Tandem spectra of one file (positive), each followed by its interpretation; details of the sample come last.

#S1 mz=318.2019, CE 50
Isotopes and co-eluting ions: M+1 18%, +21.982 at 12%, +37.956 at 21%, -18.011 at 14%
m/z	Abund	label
56.0495	13	C3H6N+
60.0443	42	C2H6NO+
66.9270	7
72.0806	100	C4H10N+
74.0600	16	C3H8NO+
86.0965	39	C5H12N+
87.0555	19	C3H7N2O+
101.0710	9	C4H9N2O+
114.0912	15	C6H12NO+
128.1064	9	C7H14NO+
159.1124	63	C7H15N2O2+
173.1292	43	C8H17N2O2+
Result: Ion C14H28N3O5+, likely [M+H]+ of C14H27N3O5; structure open. Likely class: Carboxylic acids and derivatives. (p = 1.00). tR 4.9 min.
Structure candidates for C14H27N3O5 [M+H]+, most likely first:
Ser-Val-Leu, CC(C)CC(NC(=O)C(NC(=O)C(N)CO)C(C)C)C(=O)O: 12%
Ser-Leu-Val, CC(C)CC(NC(=O)C(N)CO)C(=O)NC(C(=O)O)C(C)C: 6%
Ser-Val-Ile, CCC(C)C(NC(=O)C(NC(=O)C(N)CO)C(C)C)C(=O)O: 4%
none of these: 78%

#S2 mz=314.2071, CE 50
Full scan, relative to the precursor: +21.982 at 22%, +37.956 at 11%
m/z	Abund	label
55.0541	7	C4H7+
70.0651	81	C4H8N+
72.0807	100	C4H10N+
73.9062	5
75.9550	5
86.0963	14	C5H12N+
96.0810	12	C6H10N+
116.0704	51	C5H10NO2+
163.9603	5
171.1490	16	C9H19N2O+
Result: Ion C15H28N3O4+, likely [M+H]+ of C15H27N3O4; structure open. Likely class: Carboxylic acids and derivatives. (p = 0.99). tR 4.9 min.
Structure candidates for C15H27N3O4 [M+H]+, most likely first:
Val-Val-Pro, CC(C)C(N)C(=O)NC(C(=O)N1CCCC1C(=O)O)C(C)C: 45%
none of these: 55%

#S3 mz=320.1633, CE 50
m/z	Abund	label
56.0493	60	C3H6N+
61.0104	57	C2H5S+
69.0698	14	C5H9+
71.0857	13	C5H11+
84.0807	21	C5H10N+
86.0963	100	C5H12N+
104.0527	55	C4H10NS+
110.0968	12	C7H12N+
172.1159	54	C9H18NS+
217.1370	37	C10H21N2OS+
Result: Ion C13H26N3O4S+, likely [M+H]+ of C13H25N3O4S; structure open. Likely class: Carboxylic acids and derivatives. (p = 0.99). tR 4.9 min.
Structure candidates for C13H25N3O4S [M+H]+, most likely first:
Met-Ile-Gly, CCC(C)C(NC(=O)C(N)CCSC)C(=O)NCC(=O)O: 35%
Met-Leu-Gly, CSCCC(N)C(=O)NC(CC(C)C)C(=O)NCC(=O)O: 8%
none of these: 57%

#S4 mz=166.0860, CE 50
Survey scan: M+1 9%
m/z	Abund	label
103.0541	12	C8H7+ loss of CH5NO2
120.0806	100	C8H10N+ loss of CH2O2
Result: [M+H]+ of Phenylalanine (C9H11NO2); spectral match. c1(CC(N)C(=O)O)ccccc1. (Organic acids and derivatives > Carboxylic acids and derivatives). tR 4.9 min.

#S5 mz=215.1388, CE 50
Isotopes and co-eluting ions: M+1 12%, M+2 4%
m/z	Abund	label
70.0650	100	C4H8N+ pyrrolinium (proline/pyrrolidine immonium)
72.0807	7	C4H10N+ valine immonium
116.0706	5	C5H10NO2+ loss of C5H9NO
215.1396	4	C10H19N2O3+ precursor
Result: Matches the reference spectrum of H-Pro-Val-OH. Formula C10H18N2O3, ion [M+H]+, structure CC(C)C(NC(=O)C1CCCN1)C(=O)O. Class: Carboxylic acids and derivatives. tR 4.9 min.

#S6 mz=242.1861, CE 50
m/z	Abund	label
69.0698	17	C5H9+
70.0652	10	C4H8N+
84.0807	64	C5H10N+
85.0395	33	C3H5N2O+
86.0963	56	C5H12N+
112.0757	28	C6H10NO+
113.0339	11	C4H5N2O2+
113.1076	26	C6H13N2+
141.1020	48	C7H13N2O+
152.1433	22	C10H18N+ loss of C2H6N2O2
183.1132	12	C9H15N2O2+ loss of C3H9N
197.1643	38	C11H21N2O+ loss of CH3NO
225.1594	100	C12H21N2O2+ loss of NH3
242.1865	28	C12H24N3O2+ precursor
Result: Ion C12H24N3O2+, likely [M+H]+ of C12H23N3O2; structure open. (p = 0.74). tR 4.9 min.
Structure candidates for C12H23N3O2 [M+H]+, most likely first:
3-(4-aminobutyl)-6-(2-methylpropyl)piperazine-2,5-dione, CC(C)CC1NC(=O)C(CCCCN)NC1=O: 34%
3-(4-aminobutyl)-6-[(2S)-butan-2-yl]piperazine-2,5-dione, CCC(C)C1NC(=O)C(CCCCN)NC1=O (in silico): 12%
none of these: 54%

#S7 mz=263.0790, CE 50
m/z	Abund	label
70.0650	100	C4H8N+
Result: Composition C11H16KN2O3+; not identified further. This ion alone may not settle the call. (p = 0.97). tR 4.9 min.

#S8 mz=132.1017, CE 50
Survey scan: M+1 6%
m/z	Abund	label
44.0494	13	C2H6N+ loss of C4H8O2
86.0963	100	C5H12N+ loss of CH2O2
132.1024	4	C6H14NO2+ precursor
Result: Composition C6H14NO2+; not identified further. Likely class: Carboxylic acids and derivatives. (p = 1.00). tR 4.9 min.

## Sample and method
Organism: Escherichia coli
Mass spectrometer: Thermo Orbitrap Exploris 240
Sample metadata: time: 4 h; strain: clinical isolate; material: culture supernatant; treatment: untreated growth control
Dataset: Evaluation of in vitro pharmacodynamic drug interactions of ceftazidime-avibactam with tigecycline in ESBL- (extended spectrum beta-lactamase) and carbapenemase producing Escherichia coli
